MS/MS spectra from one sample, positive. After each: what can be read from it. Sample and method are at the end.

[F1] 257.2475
strong (>30%): 257.2472 [C16H33O2+ (precursor)]
medium (5-30%): 83.0845 [C6H11+] 85.1019 [C6H13+] 89.0584 103.0752 [C5H11O2+]
weak (<5%): 95.0849 [C7H11+] 97.0999 [C7H13+] 109.1017 [C8H13+] 117.0937 121.0996 123.1164 [C9H15+] 131.1039 187.1752 219.2051
Call: The ion is C16H33O2+. Likely class: Fatty Acyls. It comes off at 10.0 min.
Structure candidates for C16H32O2 [M+H]+, most likely first: Methyl pentadecanoate, CCCCCCCCCCCCCCC(=O)OC, p=0.25; 10,13-dimethyltetradecanoic acid, CC(C)CCC(C)CCCCCCCCC(=O)O, p=0.05; Palmitic acid, CCCCCCCCCCCCCCCC(=O)O, p=0.03; not listed, p=0.67

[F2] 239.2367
strong (>30%): 81.0696 [C6H9+] 83.0854 [C6H11+] 85.1006 [C6H13+] 95.0844 [C7H11+] 109.1006 [C8H13+]
medium (5-30%): 113.1327 [C8H17+] 115.9648 123.1167 [C9H15+] 137.1334 139.0813 151.1506 156.9885 187.1528 239.2363 [C16H31O+ (precursor)]
Call: The ion is C16H31O+. It comes off at 10.0 min.

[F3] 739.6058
strong (>30%): 381.2978 [C23H41O4+]
medium (5-30%): 184.0728 [C9H12O4+•] 382.3013
weak (<5%): 383.3038
Call: The ion is C42H84NaO8+. It comes off at 10.4 min.

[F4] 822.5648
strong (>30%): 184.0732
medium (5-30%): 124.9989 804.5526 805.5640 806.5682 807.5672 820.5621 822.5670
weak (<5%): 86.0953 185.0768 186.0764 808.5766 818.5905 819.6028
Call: Unknown. It comes off at 10.9 min.

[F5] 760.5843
strong (>30%): 184.0730 [C5H15NO4P+]
medium (5-30%): 124.9989 [C2H6O4P+] 185.0770 758.5690 760.5858 [C42H83NO8P+ (precursor)]
Call: phosphatidylcholine; PC 34:1; C42H82NO8P; [M+H]+. It comes off at 10.9 min.

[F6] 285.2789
strong (>30%): 285.2784 [C18H37O2+ (precursor)]
medium (5-30%): 85.1011 [C6H13+] 89.0596 97.1007 [C7H13+] 145.1227 [C8H17O2+]
weak (<5%): 83.0851 [C6H11+] 93.0702 [C7H9+] 95.0829 103.0728 117.0927 121.0996 135.1169 [C10H15+] 149.1321 [C11H17+] 173.1524 [C10H21O2+]
Call: The ion is C18H37O2+. Likely class: Fatty Acyls. It comes off at 11.1 min.

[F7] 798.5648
strong (>30%): 184.0731 [C5H15NO4P+]
medium (5-30%): 185.0761 780.5538 781.5568 782.5658
weak (<5%): 86.0955 124.9989 [C2H6O4P+] 783.5742 796.5497 798.5640 [C44H81NO9P+ (precursor)]
Call: Lipid PC 36:4;O (C44H80NO9P, [M+H]+); chains and positions are not fixed. It comes off at 11.2 min.

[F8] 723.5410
strong (>30%): 184.0725 540.4765 [C36H62NO2+] 723.5427 [C39H77N2NaO6P+ (precursor)]
medium (5-30%): 86.0962 [C5H12N+] 124.9990 146.9825 541.4790 664.4639 [C36H68NNaO6P+ (loss of C3H9N)] 665.4699
weak (<5%): 185.0769 262.2585 281.2560 [C15H34N2NaO+] 360.2587 721.6045
Call: Ion C39H77N2NaO6P+, likely [M+Na]+ of C39H77N2O6P; structure open. It comes off at 11.3 min.

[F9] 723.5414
strong (>30%): 184.0724 540.4747 723.5416 [C39H77N2NaO6P+ (precursor)]
medium (5-30%): 86.0960 [C5H12N+] 146.9803 541.4765 664.4735 665.4641
weak (<5%): 164.9933 185.0759 280.2664 447.3954 [C26H56O3P+] 720.5475 721.5841
Call: Ion C39H77N2NaO6P+, likely [M+Na]+ of C39H77N2O6P; structure open. It comes off at 11.3 min.

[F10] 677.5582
strong (>30%): 184.0730 [C5H15NO4P+]
medium (5-30%): 124.9988 [C2H6O4P+] 185.0744 675.5445 677.5602 [C37H78N2O6P+ (precursor)]
weak (<5%): 86.0963 [C5H12N+]
Call: Level 3: SM 32:0;O2 | C37H77N2O6P | [M+H]+. It comes off at 11.5 min.

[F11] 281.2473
strong (>30%): 83.0840 95.0854 [C7H11+] 97.1015 [C7H13+] 109.1009 [C8H13+] 111.1170 [C8H15+] 123.1166 [C9H15+] 133.1009 [C10H13+] 141.1261 [C9H17O+] 155.1419 [C10H19O+] 263.2365 [C18H31O+ (loss of H2O)] 281.2458 [C18H33O2+ (precursor)]
medium (5-30%): 107.0852 [C8H11+] 151.1116 [C10H15O+] 264.2441
Call: The ion is C18H33O2+. It comes off at 11.6 min.

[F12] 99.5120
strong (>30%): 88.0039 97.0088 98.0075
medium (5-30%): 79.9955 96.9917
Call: Not annotated. It comes off at 11.7 min.

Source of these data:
Species: Homo sapiens
Acquired on: maXis 4G
Preparation in this study: Plasma extracted with the blood plasma SOP; analysed by untargeted LC-MS/MS on a maXis 4G QTOF.
Material: blood plasma
Clinical group: healthy
Study: Nobel twin study blood plasma
